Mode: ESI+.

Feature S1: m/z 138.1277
55.935, 145
70.958, 13
81.070, 7
82.065, 10
88.968, 28
93.070, 33 [C7H9+]
96.081, 26 [C6H10N+]
105.070, 12
106.979, 11
114.971, 7
121.101, 297 [C9H13+]
121.954, 6
128.951, 151
138.128, 999 [C9H16N+ precursor]
Identity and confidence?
Composition C9H16N+; not identified further. (p = 0.99). tR 26 s.

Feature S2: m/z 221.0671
90.977, 94
98.069, 38
122.065, 39
132.055, 141 [C7H6N3+]
160.051, 498 [C8H6N3O+]
165.040, 114 [C6H5N4O2+ (*c1cnc2[nH]c(=O)[nH]c(=O)c2n1)]
186.029, 272
203.056, 999 [C9H7N4O2+]
221.067, 862 [C9H9N4O3+ precursor]
What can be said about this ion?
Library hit: 6-propionylpteridine-2,4(1H,3H)-dione; C9H8N4O3; [M+H]+; CCC(=O)c1cnc2[nH]c(=O)[nH]c(=O)c2n1. Stereochemistry is not determined. Belongs to Organoheterocyclic compounds / Pteridines and derivatives. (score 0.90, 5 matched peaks). tR 100 s.

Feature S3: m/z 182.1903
55.055, 24 [C4H7+]
58.968, 11
63.060, 9
64.974, 9
83.086, 103 [C6H11+]
100.112, 169 [C6H14N+]
109.933, 11
164.951, 10
182.190, 999 [C12H24N+ precursor]
Identity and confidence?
Composition C12H24N+; not identified further. (p = 1.00). tR 176 s.

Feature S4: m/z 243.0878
50.935, 8
69.090, 9
172.087, 190 [C10H10N3+]
174.103, 12
185.851, 11
190.098, 10
198.065, 22
200.081, 25 [C11H10N3O+]
216.077, 170 [C11H10N3O2+]
218.092, 18
221.994, 10
223.149, 10
243.088, 999 [C12H11N4O2+ precursor]
Annotation?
C12H10N4O2, seen as [M+H]+. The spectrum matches lumichrome, O=c1[nH]c(=O)[nH]c2nc3cc(C)c(C)cc3nc12 (MSI level 2). Stereochemistry is not determined. Class: Organoheterocyclic compounds / Pteridines and derivatives. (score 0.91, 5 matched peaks). tR 195 s.

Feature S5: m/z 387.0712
229.050, 43 [C13H9O4+]
231.065, 245 [C13H11O4+]
257.042, 43
259.060, 922 [C14H11O5+]
275.055, 55 [C14H11O6+]
285.074, 69
301.069, 160
313.034, 447 [C16H9O7+]
313.071, 106 [C17H13O6+]
315.087, 83 [C17H15O6+]
325.071, 100 [C18H13O6+]
331.045, 74 [C16H11O8+]
341.066, 573 [C18H13O7+]
369.060, 999 [C19H13O8+]
Best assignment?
Composition C19H15O9+; not identified further. Likely class: Organooxygen compounds. (p = 1.00). tR 263 s.

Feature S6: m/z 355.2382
86.060, 446 [C4H8NO+]
98.060, 368 [C5H8NO+]
98.096, 210 [C6H12N+]
112.076, 176 [C6H10NO+]
119.086, 175 [C9H11+]
138.091, 100 [C8H12NO+]
143.086, 75 [C11H11+]
157.101, 131 [C12H13+]
159.117, 227 [C12H15+]
165.139, 74 [C10H17N2+]
183.149, 281 [C10H19N2O+]
185.133, 712 [C14H17+]
270.185, 999 [C18H24NO+]
355.239, 954 [C22H31N2O2+ precursor]
Annotation?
Best ion formula, uncertain: C22H31N2O2+. (p = 0.82). tR 288 s.

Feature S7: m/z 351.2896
57.070, 591 [C4H9+]
67.055, 526 [C5H7+]
69.070, 360 [C5H9+]
79.054, 259 [C6H7+]
81.070, 792 [C6H9+]
93.070, 529 [C7H9+]
95.086, 725 [C7H11+]
107.086, 355 [C8H11+]
109.101, 359 [C8H13+]
121.101, 568 [C9H13+]
135.117, 368 [C10H15+]
139.112, 272 [C9H15O+]
333.279, 999 [C22H37O2+]
351.290, 855 [C22H39O3+ precursor]
Best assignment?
Composition C22H39O3+; not identified further. (p = 1.00). tR 298 s.

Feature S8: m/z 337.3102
57.070, 449 [C4H9+]
64.978, 206
67.055, 322 [C5H7+]
69.070, 469 [C5H9+]
81.070, 811 [C6H9+]
83.086, 323 [C6H11+]
93.070, 273 [C7H9+]
95.086, 999 [C7H11+]
97.101, 215 [C7H13+]
107.086, 203 [C8H11+]
109.101, 473 [C8H13+]
123.117, 233 [C9H15+]
127.112, 305 [C8H15O+]
319.300, 367 [C22H39O+]
What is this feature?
Composition C22H41O2+; not identified further. (p = 1.00). tR 304 s.

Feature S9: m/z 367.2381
84.045, 313 [C4H6NO+]
95.086, 100 [C7H11+]
98.060, 453 [C5H8NO+]
110.060, 98 [C6H8NO+]
119.086, 217 [C9H11+]
126.091, 544 [C7H12NO+]
143.085, 143 [C11H11+]
145.101, 318 [C11H13+]
150.092, 171 [C9H12NO+]
185.132, 159 [C14H17+]
199.148, 160 [C15H19+]
282.185, 999 [C19H24NO+]
349.300, 110
367.241, 270 [C23H31N2O2+ precursor]
Annotation?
Best ion formula, uncertain: C23H31N2O2+. (p = 0.66). tR 312 s.

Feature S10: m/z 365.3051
57.070, 696 [C4H9+]
67.055, 535 [C5H7+]
69.070, 371 [C5H9+]
79.054, 248 [C6H7+]
81.070, 811 [C6H9+]
83.086, 247 [C6H11+]
93.070, 524 [C7H9+]
95.085, 802 [C7H11+]
107.086, 434 [C8H11+]
109.101, 371 [C8H13+]
121.101, 526 [C9H13+]
135.117, 506 [C10H15+]
347.294, 999 [C23H39O2+]
365.305, 770 [C23H41O3+ precursor]
Annotation?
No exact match. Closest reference: FA 18:2;O ([M+H]+ 297.2424), shifted by +68.0626 (+C5H8). Ion C23H41O3+, neutral C23H40O3. The formula is firmer than the structure. tR 313 s.

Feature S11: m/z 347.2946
57.070, 153 [C4H9+]
67.055, 212 [C5H7+]
69.070, 105 [C5H9+]
79.054, 167 [C6H7+]
81.070, 285 [C6H9+]
93.070, 412 [C7H9+]
95.085, 285 [C7H11+]
105.070, 147 [C8H9+]
107.086, 364 [C8H11+]
109.101, 165 [C8H13+]
121.101, 471 [C9H13+]
135.117, 260 [C10H15+]
177.164, 106 [C13H21+]
347.294, 999 [C23H39O2+ precursor]
Identity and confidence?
Composition C23H39O2+; not identified further. (p = 0.99) May be an in-source fragment of S10. tR 313 s.

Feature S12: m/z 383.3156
57.070, 599 [C4H9+]
67.055, 459 [C5H7+]
71.086, 306 [C5H11+]
81.070, 791 [C6H9+]
83.086, 254 [C6H11+]
93.070, 377 [C7H9+]
95.086, 785 [C7H11+]
107.086, 346 [C8H11+]
109.101, 339 [C8H13+]
121.101, 449 [C9H13+]
135.117, 349 [C10H15+]
149.133, 251 [C11H17+]
347.295, 902 [C23H39O2+]
365.305, 999
Identity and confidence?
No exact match. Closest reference: FA 18:1;O2 ([M+H]+ 315.2530), shifted by +68.0626 (+C5H8). That gives C23H42O4 ([M+H]+). The scaffold is a hypothesis. tR 313 s.

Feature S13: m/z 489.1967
55.055, 164 [C4H7+]
81.034, 102 [C5H5O+]
83.049, 999 [C5H7O+]
85.028, 49 [C4H5O2+]
97.028, 100 [C5H5O2+]
99.044, 56 [C5H7O2+]
101.060, 149 [C5H9O2+]
109.028, 71 [C6H5O2+]
127.039, 120 [C6H7O3+]
144.074, 44
169.088, 37
227.091, 160 [C11H15O5+]
245.101, 58
407.887, 38
Annotation?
Composition C22H33O12+; not identified further. (p = 0.99). tR 325 s.

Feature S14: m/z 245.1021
55.055, 233
69.034, 76 [C4H5O+]
81.034, 69 [C5H5O+]
83.049, 999 [C5H7O+]
85.028, 93 [C4H5O2+]
97.028, 56 [C5H5O2+]
101.060, 167 [C5H9O2+]
109.028, 40 [C6H5O2+]
121.102, 20
127.039, 33 [C6H7O3+]
227.091, 36
245.102, 38 [C11H17O6+ precursor]
What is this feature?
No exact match. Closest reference: 2-methyl-3-[(2S,3R,4S,5S,6R)-3,4,5-trihydroxy-6-(hydroxymethyl)oxan-2-yl]oxypyran-4-one, Cc1occc(=O)c1OC1OC(CO)C(O)C(O)C1O ([M+H]+ 289.0918), shifted by -43.9898 (-CO2). So [M+H]+ of C11H16O6. Likely change: a carboxyl group missing. Treat the relationship as a lead only. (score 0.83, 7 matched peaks). tR 325 s.

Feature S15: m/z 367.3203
57.034, 242 [C3H5O+]
57.070, 373 [C4H9+]
67.055, 634 [C5H7+]
69.070, 321 [C5H9+]
81.070, 999 [C6H9+]
83.086, 252 [C6H11+]
93.070, 327 [C7H9+]
95.086, 999 [C7H11+]
107.086, 299 [C8H11+]
109.101, 391 [C8H13+]
121.101, 364 [C9H13+]
135.117, 236 [C10H15+]
331.300, 235 [C23H39O+]
349.310, 746 [C23H41O2+]
Best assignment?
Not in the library, but it fragments like FA 22:1 offset by +27.9949 = +CO. Likely C23H42O3, observed as [M+H]+. The link is tentative. tR 337 s.

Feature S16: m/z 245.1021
55.055, 261
69.034, 57 [C4H5O+]
81.034, 80 [C5H5O+]
81.070, 27
83.049, 999 [C5H7O+]
85.028, 99 [C4H5O2+]
97.028, 44 [C5H5O2+]
101.060, 145 [C5H9O2+]
109.028, 26 [C6H5O2+]
127.039, 46 [C6H7O3+]
142.060, 29
227.091, 46
What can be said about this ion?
Level 3: related to the [M+H]+ ion of 2-methyl-3-[(2S,3R,4S,5S,6R)-3,4,5-trihydroxy-6-(hydroxymethyl)oxan-2-yl]oxypyran-4-one, Cc1occc(=O)c1OC1OC(CO)C(O)C(O)C1O, with -CO2 (-43.9898 Da). Likely C11H16O6, observed as [M+H]+. Most simply a carboxyl group missing, position undetermined. Treat the relationship as a lead only. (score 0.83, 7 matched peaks). tR 349 s.

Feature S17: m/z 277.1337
67.055, 46 [C5H7+]
79.054, 39 [C6H7+]
81.070, 102 [C6H9+]
91.054, 47 [C7H7+]
93.070, 41 [C7H9+]
95.086, 94 [C7H11+]
121.101, 95
135.117, 83
170.060, 99 [C11H8NO+]
210.054, 40
211.126, 49
221.095, 56
266.113, 42
277.134, 999 [C18H17N2O+ precursor]
Which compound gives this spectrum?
Best ion formula, uncertain: C18H17N2O+. (p = 0.51). tR 353 s.

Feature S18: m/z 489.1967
55.055, 242 [C4H7+]
81.034, 108 [C5H5O+]
83.049, 999 [C5H7O+]
85.028, 45 [C4H5O2+]
97.029, 78 [C5H5O2+]
101.060, 159 [C5H9O2+]
109.029, 55 [C6H5O2+]
127.039, 69 [C6H7O3+]
133.045, 36
145.049, 52 [C6H9O4+]
195.900, 42
227.091, 248 [C11H15O5+]
245.102, 46 [C11H17O6+]
What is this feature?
Composition C22H33O12+; not identified further. (p = 0.99). tR 357 s.

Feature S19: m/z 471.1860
55.055, 230 [C4H7+]
69.034, 37
81.034, 105 [C5H5O+]
83.049, 999 [C5H7O+]
85.029, 35
97.028, 65 [C5H5O2+]
101.060, 70 [C5H9O2+]
109.028, 105 [C6H5O2+]
127.039, 67 [C6H7O3+]
185.081, 29
227.091, 164 [C11H15O5+]
471.187, 20 [C22H31O11+ precursor]
What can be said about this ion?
Composition C22H31O11+; not identified further. (p = 0.97). tR 361 s.

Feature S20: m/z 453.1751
55.055, 192 [C4H7+]
81.034, 84 [C5H5O+]
83.049, 999 [C5H7O+]
109.028, 131 [C6H5O2+]
209.081, 107 [C11H13O4+]
227.092, 39
Annotation?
Composition C22H29O10+; not identified further. (p = 0.93). tR 362 s.
Chance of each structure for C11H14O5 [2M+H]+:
  CC=C(C)C(=O)OC1C=CC(=O)OC1CO: 0.20
  not listed: 0.80

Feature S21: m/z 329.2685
57.070, 599 [C4H9+]
67.055, 381 [C5H7+]
69.070, 406 [C5H9+]
81.070, 714 [C6H9+]
83.049, 755 [C5H7O+]
83.086, 466 [C6H11+]
95.086, 498 [C7H11+]
97.101, 432 [C7H13+]
107.085, 369 [C8H11+]
121.101, 999 [C9H13+]
135.117, 811 [C10H15+]
149.132, 373 [C11H17+]
219.211, 733 [C16H27+]
237.221, 567 [C16H29O+]
What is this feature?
Likely formula C19H36O4 ([M+H]+, ion C19H37O4+). Likely class: Glycerolipids. (p = 0.95). tR 367 s.

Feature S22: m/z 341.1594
55.055, 89 [C4H7+]
57.070, 51 [C4H9+]
69.070, 424 [C5H9+]
83.049, 491 [C5H7O+]
94.045, 43
97.065, 999 [C6H9O+]
100.960, 42
120.066, 46
127.038, 46
282.252, 46
331.058, 51
332.130, 45
Identity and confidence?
Composition C17H25O7+; not identified further. (p = 0.99). tR 373 s.

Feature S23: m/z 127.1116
57.034, 68 [C3H5O+]
57.070, 110 [C4H9+]
57.935, 142
67.055, 401 [C5H7+]
69.034, 127 [C4H5O+]
69.070, 583 [C5H9+]
71.049, 188 [C4H7O+]
84.960, 196
97.028, 158
109.029, 77
109.101, 999 [C8H13+]
116.972, 188
118.967, 200
127.112, 160 [C8H15O+ precursor]
Identity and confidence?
Composition C8H15O+; not identified further. (p = 1.00). tR 374 s.

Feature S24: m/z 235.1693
57.070, 210 [C4H9+]
67.055, 29 [C5H7+]
79.054, 17 [C6H7+]
81.070, 52 [C6H9+]
95.085, 82 [C7H11+]
109.101, 44 [C8H13+]
121.101, 20 [C9H13+]
123.117, 18 [C9H15+]
133.101, 22 [C10H13+]
135.117, 31 [C10H15+]
149.132, 14 [C11H17+]
179.107, 290 [C11H15O2+]
217.195, 51
235.169, 999 [C15H23O2+ precursor]
Annotation?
Composition C15H23O2+; not identified further. (p = 1.00). tR 381 s.

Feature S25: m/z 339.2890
55.055, 190 [C4H7+]
57.034, 234 [C3H5O+]
57.070, 216 [C4H9+]
67.055, 180 [C5H7+]
69.070, 479 [C5H9+]
71.086, 141 [C5H11+]
81.070, 349 [C6H9+]
83.086, 442 [C6H11+]
95.085, 295 [C7H11+]
97.101, 374 [C7H13+]
109.101, 360 [C8H13+]
121.101, 208 [C9H13+]
135.117, 192 [C10H15+]
339.289, 999 [C21H39O3+ precursor]
Identity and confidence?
[M+H-H2O]+ of MG 18:1, C21H40O4; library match, given at the level the spectrum supports. Double-bond position and branching are not determined. Class: monoacylglycerol. tR 383 s.

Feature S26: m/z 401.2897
57.070, 999 [C4H9+]
67.055, 188 [C5H7+]
69.070, 301 [C5H9+]
71.086, 932 [C5H11+]
81.070, 484 [C6H9+]
83.086, 486 [C6H11+]
85.028, 298 [C4H5O2+]
85.101, 524 [C6H13+]
95.086, 870 [C7H11+]
97.028, 258 [C5H5O2+]
97.101, 219 [C7H13+]
109.101, 427 [C8H13+]
123.117, 269 [C9H15+]
239.237, 549 [C16H31O+]
Annotation?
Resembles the [M+H]+ spectrum of Ascorbyl palmitate (CCCCCCCCCCCCCCCC(=O)OCC(O)C1OC(=O)C(O)=C1O, m/z 415.2690); the precursor differs by +H2 -O. Ion C22H41O6+, neutral C22H40O6. Probably a carbonyl reduced to CH2; the site is not known. Treat the relationship as a lead only. tR 389 s.

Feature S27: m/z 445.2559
138.939, 28
183.994, 26
185.115, 100 [C8H18NaO3+]
189.015, 75 [C8H6NaO4+]
301.141, 103 [C16H22NaO4+]
330.224, 30
333.131, 144 [C16H22NaO6+]
428.285, 32
445.256, 999 [C24H38NaO6+ precursor]
What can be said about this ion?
Likely formula C24H38O6 ([M+Na]+, ion C24H38NaO6+). (p = 0.96). tR 395 s.

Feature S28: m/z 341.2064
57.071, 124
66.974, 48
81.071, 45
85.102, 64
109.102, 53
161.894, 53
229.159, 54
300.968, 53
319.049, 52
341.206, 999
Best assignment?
Unknown. tR 399 s.

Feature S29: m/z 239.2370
55.055, 83 [C4H7+]
57.070, 999 [C4H9+]
67.055, 261 [C5H7+]
69.070, 196 [C5H9+]
71.086, 653 [C5H11+]
81.070, 456 [C6H9+]
83.086, 241 [C6H11+]
85.065, 42 [C5H9O+]
85.101, 331 [C6H13+]
95.086, 624 [C7H11+]
97.101, 118 [C7H13+]
109.101, 212 [C8H13+]
123.117, 87 [C9H15+]
188.848, 34
Identity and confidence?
Composition C16H31O+; not identified further. Likely class: Fatty Acyls. (p = 1.00). tR 402 s.

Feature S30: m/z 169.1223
55.055, 75 [C4H7+]
57.070, 139 [C4H9+]
67.055, 69 [C5H7+]
68.998, 162 [C3HO2+]
71.013, 573 [C3H3O2+]
81.034, 52 [C5H5O+]
81.070, 187 [C6H9+]
95.085, 52 [C7H11+]
99.044, 165 [C5H7O2+]
107.086, 47 [C8H11+]
109.101, 45 [C8H13+]
113.060, 260 [C6H9O2+]
127.075, 92 [C7H11O2+]
169.122, 999 [C10H17O2+ precursor]
Which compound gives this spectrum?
Likely formula C10H16O2 ([M+H]+, ion C10H17O2+). (p = 0.96). tR 411 s.

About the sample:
Source given for the study: environmental samples
Mass spectrometer: Q Exactive
Sample: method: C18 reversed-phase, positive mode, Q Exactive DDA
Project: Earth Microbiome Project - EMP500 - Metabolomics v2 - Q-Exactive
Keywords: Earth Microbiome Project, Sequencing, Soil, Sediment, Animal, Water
